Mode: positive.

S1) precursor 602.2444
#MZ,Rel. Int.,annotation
261.1120,647,C15H17O4+
151.0753,1000,C9H11O2+
145.0498,96,C6H9O4+
137.0597,994,C8H9O2+
127.0390,75,C6H7O3+
119.0493,171,C8H7O+
109.0651,137,C7H9O+
97.0289,109,C5H5O2+
95.0496,45,C6H7O+
91.0547,201,C7H7+
85.0290,384,C4H5O2+
81.0705,112,C6H9+
81.0342,56,C5H5O+
69.0343,83,C4H5O+
Call: Ion C27H40NO14+, likely [M+NH4]+ of C27H36O14; structure open. Collision energy 27.5.

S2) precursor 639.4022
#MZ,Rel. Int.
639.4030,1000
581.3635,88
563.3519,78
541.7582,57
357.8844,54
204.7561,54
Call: Unknown. Collision energy 27.5.

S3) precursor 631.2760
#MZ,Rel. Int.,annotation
613.2621,324,
464.2170,370,C23H32N2O8+•
337.1178,324,
309.1252,347,C18H17N2O3+
300.1462,331,
299.1393,579,C17H19N2O3+
297.1241,585,C17H17N2O3+
190.0498,360,C10H8NO3+
166.0861,1000,C9H12NO2+
148.0761,347,C9H10NO+
146.0600,556,C9H8NO+
138.0918,310,C8H12NO+
136.0761,281,C8H10NO+
94.0657,291,C6H8N+
Call: Ion C34H39N4O8+, likely [M+H]+ of C34H38N4O8; structure open. Collision energy 27.5.
Chance of each structure for C34H38N4O8 [M+H]+: Brassica napus non-fluorescent chlorophyll catabolite 3, C=CC1=C(C)C(Cc2[nH]c(C3c4[nH]c(Cc5[nH]c(C=O)c(C)c5CCO)c(C)c4C(=O)C3C(=O)O)c(CCC(=O)O)c2C)NC1=O 45%; none of these 55%

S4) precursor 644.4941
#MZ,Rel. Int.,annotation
534.0296,82,
196.9884,65,
177.1124,194,C8H17O4+
175.0662,74,
162.0661,71,
158.8457,64,
133.0859,634,C6H13O3+
130.0865,347,
89.0602,1000,C4H9O2+
85.1018,128,C6H13+
73.0657,68,C4H9O+
71.0862,274,C5H11+
57.0706,326,C4H9+
55.0549,56,C4H7+
Call: The ion is C32H70NO11+. Collision energy 27.5.

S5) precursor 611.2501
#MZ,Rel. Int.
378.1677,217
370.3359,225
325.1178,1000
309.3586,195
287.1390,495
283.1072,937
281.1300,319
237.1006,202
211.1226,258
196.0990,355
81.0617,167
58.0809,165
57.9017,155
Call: No annotation. Collision energy 27.5.

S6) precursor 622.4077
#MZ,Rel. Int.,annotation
184.0733,1000,C5H15NO4P+
125.0000,211,C2H6O4P+
104.1075,37,
98.9847,37,
86.0970,449,C5H12N+
71.0736,42,
60.0815,97,C3H10N+
Call: Ion C31H61NO9P+, likely [M]+ of C31H61NO9P; structure open. Collision energy 27.5.

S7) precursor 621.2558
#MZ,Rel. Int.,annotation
603.2433,335,C25H32FN10O7+ (loss of H2O)
585.2324,199,C25H31N9O8+•
464.1813,296,C18H23FN9O5+
448.1881,184,
446.1713,1000,C18H21FN9O4+
430.1770,170,
428.1602,432,
400.1666,256,
388.1645,159,
386.1508,344,
329.1156,184,
265.0972,167,
253.0981,206,
251.0815,146,
Call: Level 4: C25H33FN10O8 | [M+H]+. Collision energy 27.5.

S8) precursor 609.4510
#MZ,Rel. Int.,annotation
609.4518,700,C39H61O5+ (precursor)
307.2268,435,C19H31O3+
285.2212,492,C20H29O+
131.0854,448,C10H11+
121.1015,450,C9H13+
119.0863,574,C9H11+
107.0862,653,C8H11+
105.0704,548,C8H9+
95.0860,1000,C7H11+
93.0706,749,C7H9+
91.0546,935,C7H7+
81.0706,926,C6H9+
79.0551,624,C6H7+
67.0551,958,C5H7+
Call: The ion is C39H61O5+. Collision energy 27.5.

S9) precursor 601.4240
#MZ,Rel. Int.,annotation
221.1535,1000,C14H21O2+
165.0910,486,C10H13O2+
157.1018,253,C12H13+
147.0801,305,C10H11O+
145.1013,385,C11H13+
131.0854,270,C10H11+
121.1013,232,C9H13+
119.0858,504,C9H11+
107.0860,358,C8H11+
105.0704,458,C8H9+
95.0860,231,C7H11+
93.0704,473,C7H9+
91.0547,323,C7H7+
81.0706,356,C6H9+
Call: The ion is C40H57O4+. Likely class: Prenol lipids. Collision energy 27.5.

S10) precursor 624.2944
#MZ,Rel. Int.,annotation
317.2107,138,C18H27N3O2+•
308.0912,327,C10H18N3O6S+
233.0598,164,
179.0484,962,
162.0219,504,C5H8NO3S+
144.0115,116,C5H6NO2S+
131.0854,124,C10H11+
116.0164,221,C4H6NOS+
105.0702,133,C8H9+
93.0703,153,C7H9+
91.0548,139,C7H7+
79.0546,112,C6H7+
76.0221,1000,C2H6NS+
58.9956,157,C2H3S+
Call: The ion is C30H46N3O9S+. Collision energy 27.5.

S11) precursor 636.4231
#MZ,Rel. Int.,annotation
636.4154,42,
274.0292,21,
229.7655,21,
184.0733,1000,C5H15NO4P+
125.0001,231,C2H6O4P+
121.0652,35,
98.9846,40,H4O4P+
86.0970,452,C5H12N+
71.0736,38,
60.0815,86,C3H10N+
Call: The ion is C32H63NO9P+. Collision energy 27.5.

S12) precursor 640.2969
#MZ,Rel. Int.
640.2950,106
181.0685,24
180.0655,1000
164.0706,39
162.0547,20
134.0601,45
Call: Unassigned. Collision energy 27.5.

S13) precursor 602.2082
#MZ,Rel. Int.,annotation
313.1073,30,
271.0963,49,C16H15O4+
247.0963,307,C14H15O4+
145.0496,32,
137.0597,1000,C8H9O2+
123.0443,64,C7H7O2+
119.0493,45,C8H7O+
109.0652,73,C7H9O+
97.0289,116,C5H5O2+
91.0547,105,C7H7+
85.0290,183,C4H5O2+
81.0705,47,C6H9+
71.0135,55,C3H3O2+
69.0342,33,
Call: Ion C26H36NO15+, likely [M+NH4]+ of C26H32O15; structure open. Collision energy 27.5.

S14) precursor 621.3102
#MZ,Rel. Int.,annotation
621.3091,219,C33H51O7P2+ (precursor)
509.1869,470,C25H35O7P2+
453.1206,186,
335.1774,122,C19H28O3P+
279.1139,300,
271.2054,151,
241.0621,122,C11H14O4P+
223.0517,1000,C11H12O3P+
175.0161,121,C6H8O4P+
159.0804,143,C11H11O+
147.1169,215,C11H15+
141.0697,183,C11H9+
83.0497,118,C5H7O+
57.0707,846,C4H9+
Call: Ion C33H51O7P2+, likely [M+H]+ of C33H50O7P2; structure open. Collision energy 27.5.
Chance of each structure for C33H50O7P2 [M+H]+: CC(C)(C)c1ccc(OP2OCC3(CO2)COP(=O)(Oc2ccc(C(C)(C)C)cc2C(C)(C)C)OC3)c(C(C)(C)C)c1 30%; CC(C)(C)c1ccc(OP2(=O)OCC3(CO2)COP(=O)(c2ccc(C(C)(C)C)cc2C(C)(C)C)OC3)c(C(C)(C)C)c1 (in silico) 3%; none of these 67%

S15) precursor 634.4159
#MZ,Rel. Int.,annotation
634.4163,92,C32H60NO11+ (precursor)
277.2165,135,C18H29O2+
233.1904,160,C16H25O+
175.0971,112,C8H15O4+
147.0655,106,C6H11O4+
144.0654,81,
131.0708,147,C6H11O3+
121.0651,240,C8H9O+
103.0393,1000,C4H7O3+
93.0704,79,C7H9+
89.0603,193,C4H9O2+
87.0446,567,C4H7O2+
59.0499,105,C3H7O+
57.0707,639,C4H9+
Call: Ion C32H60NO11+, likely [M+NH4]+ of C32H56O11; structure open. Likely class: Benzene and substituted derivatives. Collision energy 27.5.
Chance of each structure for C32H56O11 [M+NH4]+: CC(C)(C)CC(C)(C)c1ccc(OCCOCCOCCOCCOCCOCCOCCOCCOCC(=O)O)cc1 (in silico) 9%; CCCCCCCCc1ccccc1OCCOCCOCCOCCOCCOCCOCCOCCOCC(=O)O 6%; CCCCCCCCc1ccc(OCCOCCOCCOCCOCCOCCOCCOCCOCC(=O)O)cc1 3%; none of these 82%

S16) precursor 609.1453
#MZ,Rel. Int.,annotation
447.0924,28,
272.0633,20,
271.0598,1000,C15H11O5+
153.0181,39,
119.0493,23,
Call: The ion is C27H29O16+. Collision energy 27.5.

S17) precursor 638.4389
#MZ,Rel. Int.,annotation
638.4379,48,C32H65NO9P+ (precursor)
604.3963,22,
334.3936,23,
299.6975,23,
184.0732,1000,C5H15NO4P+
124.9999,160,C2H6O4P+
104.1072,27,
98.9844,23,
86.0970,366,C5H12N+
71.0735,24,
60.0816,90,C3H10N+
Call: The ion is C32H65NO9P+. Likely class: Glycerophospholipids. Collision energy 27.5.

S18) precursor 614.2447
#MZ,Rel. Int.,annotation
421.0897,165,
287.0545,575,
273.1116,157,
163.0599,369,C6H11O5+
145.0495,587,C6H9O4+
137.0230,148,C7H5O3+
127.0390,1000,C6H7O3+
109.0288,215,C6H5O2+
103.0393,897,C4H7O3+
99.0444,492,C5H7O2+
97.0288,405,C5H5O2+
85.0290,783,C4H5O2+
81.0340,214,C5H5O+
69.0342,193,C4H5O+
Call: The ion is C28H40NO14+. Collision energy 27.5.

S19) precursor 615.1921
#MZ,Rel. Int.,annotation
447.1281,69,
423.1081,56,
411.1074,40,
399.1055,41,
259.0601,46,C14H11O5+
247.0604,50,C13H11O5+
217.0498,58,C12H9O4+
205.0495,66,C11H9O4+
165.0548,161,C9H9O3+
163.0393,45,C9H7O3+
147.0443,49,C9H7O2+
123.0442,1000,C7H7O2+
103.0393,43,C4H7O3+
85.0290,48,C4H5O2+
Call: Ion C27H35O16+, likely [M+H]+ of C27H34O16; structure open. Collision energy 27.5.
Chance of each structure for C27H34O16 [M+H]+: O=C(CCc1ccc(O)c(O)c1)c1c(O)c(C2OC(CO)C(O)C(O)C2O)c(O)c(C2OC(CO)C(O)C(O)C2O)c1O (in silico) 13%; OCC1OC(c2c(O)c3c(c(C4OC(CO)C(O)C(O)C4O)c2O)OC(c2ccc(O)c(O)c2)C(O)C3)C(O)C(O)C1O 10%; none of these 77%

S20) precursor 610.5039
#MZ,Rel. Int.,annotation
546.5696,117,
452.2175,114,
281.2474,1000,C18H33O2+
97.1016,135,C7H13+
69.0707,334,C5H9+
59.9370,71,
57.0706,121,C4H9+
Call: The ion is C36H68NO6+. Collision energy 27.5.

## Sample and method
Source given for the study: Marchantia polymorpha
Instrument: Q Exactive
Project: Reference metabolome of Marchantia polymorpha, several tissues, redundant spectra removed
